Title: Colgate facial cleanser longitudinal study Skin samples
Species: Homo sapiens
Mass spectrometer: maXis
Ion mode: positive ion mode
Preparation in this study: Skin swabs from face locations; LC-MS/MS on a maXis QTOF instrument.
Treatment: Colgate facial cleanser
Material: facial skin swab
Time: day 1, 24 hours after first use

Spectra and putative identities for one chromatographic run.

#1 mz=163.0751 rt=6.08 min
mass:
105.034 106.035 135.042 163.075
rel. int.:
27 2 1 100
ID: Ion formula C10H11O2+; adduct and structure open. Estimated probability 1.00.
Peaks: m/z 163.075 C10H11O2+ precursor; m/z 105.034 C7H5O+
Structure candidates, most likely first: Allyl benzoate, C=CCOC(=O)c1ccccc1 as [M+H]+: 38%; Benzoylacetone, CC(=O)CC(=O)c1ccccc1 as [M+H]+: 11%; 3-hydroxypropyl benzoate, O=C(OCCCO)c1ccccc1 as [M+H-H2O]+: 6%; something else: 45%

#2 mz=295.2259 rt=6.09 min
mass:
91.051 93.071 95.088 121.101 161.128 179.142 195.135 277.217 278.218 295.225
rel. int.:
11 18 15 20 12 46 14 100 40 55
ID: Ion formula C18H31O3+; adduct and structure open. Estimated probability 1.00.
Peaks: m/z 295.225 C18H31O3+ precursor; m/z 277.217 C18H29O2+; m/z 179.142 C12H19O+; m/z 121.101 C9H13+

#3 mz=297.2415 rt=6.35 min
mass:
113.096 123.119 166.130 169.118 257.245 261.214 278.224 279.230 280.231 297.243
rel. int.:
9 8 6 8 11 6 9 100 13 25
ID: Ion C18H33O3+, likely [M+H]+ of C18H32O3; structure open. Estimated probability 0.90.
Peaks: m/z 297.243 C18H33O3+ precursor; m/z 279.230 C18H31O2+; m/z 113.096 C7H13O+

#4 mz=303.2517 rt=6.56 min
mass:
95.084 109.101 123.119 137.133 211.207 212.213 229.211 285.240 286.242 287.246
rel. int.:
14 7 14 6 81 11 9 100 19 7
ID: C17H34O4, [M+H]+: MG 14:0 or an isomer (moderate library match).
Peaks: m/z 285.240 C17H33O3+; m/z 211.207 C14H27O+; m/z 137.133 C10H17+; m/z 109.101 C8H13+

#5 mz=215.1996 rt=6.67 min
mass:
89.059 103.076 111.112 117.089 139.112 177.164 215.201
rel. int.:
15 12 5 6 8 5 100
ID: Ion C13H27O2+, likely [M+H]+ of C13H26O2; structure open. Estimated probability 0.98.
Peaks: m/z 215.201 C13H27O2+ precursor; m/z 103.076 C5H11O2+
Structure candidates for C13H26O2 [M+H]+, most likely first: Undecyl acetate, CCCCCCCCCCCOC(C)=O: 30%; Methyl laurate, CCCCCCCCCCCC(=O)OC: 10%; Ethyl undecanoate, CCCCCCCCCCC(=O)OCC: 8%; Tridecanoic acid, CCCCCCCCCCCCC(=O)O: 5%; something else: 47%

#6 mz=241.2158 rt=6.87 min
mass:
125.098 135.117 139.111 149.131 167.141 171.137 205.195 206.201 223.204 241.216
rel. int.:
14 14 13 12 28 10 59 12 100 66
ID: Ion C15H29O2+, likely [M+H]+ of C15H28O2; structure open. Estimated probability 0.93.
Peaks: m/z 241.216 C15H29O2+ precursor; m/z 223.204 C15H27O+; m/z 205.195 C15H25+; m/z 171.137 C10H19O2+; m/z 167.141 C11H19O+; m/z 139.111 C9H15O+

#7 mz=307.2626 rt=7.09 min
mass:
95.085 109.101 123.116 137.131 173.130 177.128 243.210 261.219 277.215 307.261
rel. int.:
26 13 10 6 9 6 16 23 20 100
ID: Tentative: FA 18:3 ethyl ester (C20H34O2, [M+H]+). Double-bond position and branching are not determined.
Peaks: m/z 307.261 C20H35O2+ precursor; m/z 261.219 C18H29O+; m/z 243.210 C18H27+; m/z 177.128 C12H17O+; m/z 137.131 C10H17+; m/z 123.116 C9H15+; m/z 109.101 C8H13+; m/z 95.085 C7H11+

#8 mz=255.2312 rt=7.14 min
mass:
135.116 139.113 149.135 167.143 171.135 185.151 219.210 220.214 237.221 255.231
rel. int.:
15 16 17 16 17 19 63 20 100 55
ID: Ion formula C16H31O2+; adduct and structure open. Estimated probability 1.00.
Peaks: m/z 255.231 C16H31O2+ precursor; m/z 237.221 C16H29O+; m/z 219.210 C16H27+; m/z 167.143 C11H19O+; m/z 139.113 C9H15O+; m/z 135.116 C10H15+

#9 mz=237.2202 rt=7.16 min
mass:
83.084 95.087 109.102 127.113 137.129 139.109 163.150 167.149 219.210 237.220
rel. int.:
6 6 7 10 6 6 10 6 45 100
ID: Ion formula C16H29O+; adduct and structure open. May be an in-source fragment. Estimated probability 0.99.
Peaks: m/z 237.220 C16H29O+ precursor; m/z 219.210 C16H27+; m/z 109.102 C8H13+

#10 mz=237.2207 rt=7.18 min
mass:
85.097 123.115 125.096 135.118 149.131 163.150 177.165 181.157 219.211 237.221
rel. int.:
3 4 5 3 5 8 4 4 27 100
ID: Ion formula C16H29O+; adduct and structure open. May be an in-source fragment. Estimated probability 1.00. Possibly an in-source product of 8.
Peaks: m/z 237.221 C16H29O+ precursor; m/z 219.211 C16H27+; m/z 181.157 C12H21O+; m/z 149.131 C11H17+; m/z 135.118 C10H15+; m/z 125.096 C8H13O+

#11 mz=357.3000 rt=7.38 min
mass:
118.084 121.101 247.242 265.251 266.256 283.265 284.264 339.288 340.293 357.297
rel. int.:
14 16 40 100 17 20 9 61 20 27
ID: Ion C21H41O4+, likely [M+H]+ of C21H40O4; structure open. Estimated probability 0.96.
Peaks: m/z 357.297 C21H41O4+ precursor; m/z 339.288 C21H39O3+; m/z 265.251 C18H33O+; m/z 247.242 C18H31+; m/z 121.101 C9H13+

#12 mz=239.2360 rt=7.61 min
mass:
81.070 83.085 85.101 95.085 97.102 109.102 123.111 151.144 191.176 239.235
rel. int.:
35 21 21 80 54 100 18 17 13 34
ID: Ion formula C16H31O+; adduct and structure open. Estimated probability 1.00.
Peaks: m/z 239.235 C16H31O+ precursor; m/z 109.102 C8H13+; m/z 97.102 C7H13+; m/z 95.085 C7H11+; m/z 85.101 C6H13+; m/z 83.085 C6H11+; m/z 81.070 C6H9+

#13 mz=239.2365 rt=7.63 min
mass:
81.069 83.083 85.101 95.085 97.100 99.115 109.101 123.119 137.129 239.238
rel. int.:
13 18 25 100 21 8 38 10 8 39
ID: Ion formula C16H31O+; adduct and structure open. Estimated probability 1.00.
Peaks: m/z 239.238 C16H31O+ precursor; m/z 109.101 C8H13+; m/z 99.115 C7H15+; m/z 97.100 C7H13+; m/z 95.085 C7H11+; m/z 85.101 C6H13+; m/z 81.069 C6H9+

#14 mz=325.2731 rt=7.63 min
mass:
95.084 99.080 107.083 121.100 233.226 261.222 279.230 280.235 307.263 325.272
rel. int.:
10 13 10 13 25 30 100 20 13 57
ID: Ion formula C20H37O3+; adduct and structure open. Likely class: Fatty Acyls. Estimated probability 1.00.
Peaks: m/z 325.272 C20H37O3+ precursor; m/z 307.263 C20H35O2+; m/z 279.230 C18H31O2+; m/z 261.222 C18H29O+; m/z 233.226 C17H29+; m/z 121.100 C9H13+; m/z 99.080 C6H11O+; m/z 95.084 C7H11+

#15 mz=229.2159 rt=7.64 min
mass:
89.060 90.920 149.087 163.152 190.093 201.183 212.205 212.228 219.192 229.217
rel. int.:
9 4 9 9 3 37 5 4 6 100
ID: Ion C14H29O2+, likely [M+H]+ of C14H28O2; structure open. Likely class: Fatty Acyls. Estimated probability 0.99.
Peaks: m/z 229.217 C14H29O2+ precursor; m/z 201.183 C12H25O2+
Structure candidates for C14H28O2 [M+H]+, most likely first: Ethyl dodecanoate, CCCCCCCCCCCC(=O)OCC: 49%; something else: 51%

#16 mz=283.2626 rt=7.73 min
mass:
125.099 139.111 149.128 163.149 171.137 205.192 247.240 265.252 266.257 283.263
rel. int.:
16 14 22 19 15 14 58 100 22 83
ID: Ion formula C18H35O2+; adduct and structure open. Estimated probability 1.00.
Peaks: m/z 283.263 C18H35O2+ precursor; m/z 265.252 C18H33O+; m/z 247.240 C18H31+; m/z 171.137 C10H19O2+; m/z 139.111 C9H15O+

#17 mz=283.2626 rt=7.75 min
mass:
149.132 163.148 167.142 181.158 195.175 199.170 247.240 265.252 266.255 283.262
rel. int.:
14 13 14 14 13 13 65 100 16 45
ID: Ion formula C18H35O2+; adduct and structure open. Estimated probability 1.00.
Peaks: m/z 283.262 C18H35O2+ precursor; m/z 265.252 C18H33O+; m/z 247.240 C18H31+; m/z 195.175 C13H23O+; m/z 181.158 C12H21O+; m/z 167.142 C11H19O+; m/z 149.132 C11H17+

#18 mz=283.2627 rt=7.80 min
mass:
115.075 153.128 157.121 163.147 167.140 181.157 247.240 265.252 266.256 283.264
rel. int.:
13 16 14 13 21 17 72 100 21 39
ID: Ion formula C18H35O2+; adduct and structure open. Estimated probability 1.00.
Peaks: m/z 283.264 C18H35O2+ precursor; m/z 265.252 C18H33O+; m/z 247.240 C18H31+; m/z 181.157 C12H21O+; m/z 157.121 C9H17O2+; m/z 153.128 C10H17O+; m/z 115.075 C6H11O2+

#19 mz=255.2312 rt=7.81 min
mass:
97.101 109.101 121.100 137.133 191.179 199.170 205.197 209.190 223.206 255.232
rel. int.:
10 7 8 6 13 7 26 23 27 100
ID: Ion formula C16H31O2+; adduct and structure open. Likely class: Fatty Acyls. May be an in-source fragment. Estimated probability 1.00.
Peaks: m/z 255.232 C16H31O2+ precursor; m/z 223.206 C15H27O+; m/z 209.190 C14H25O+; m/z 199.170 C12H23O2+; m/z 191.179 C14H23+; m/z 121.100 C9H13+; m/z 109.101 C8H13+; m/z 97.101 C7H13+

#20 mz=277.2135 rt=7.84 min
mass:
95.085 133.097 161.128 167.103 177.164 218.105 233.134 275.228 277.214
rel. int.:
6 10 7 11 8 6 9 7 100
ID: Ion formula C16H30NaO2+; adduct and structure open. Likely class: Fatty Acyls. This ion alone may not settle the call. Estimated probability 0.98.
Peaks: m/z 277.214 C16H30NaO2+ precursor; m/z 177.164 C13H21+; m/z 167.103 C8H16NaO2+; m/z 95.085 C7H11+
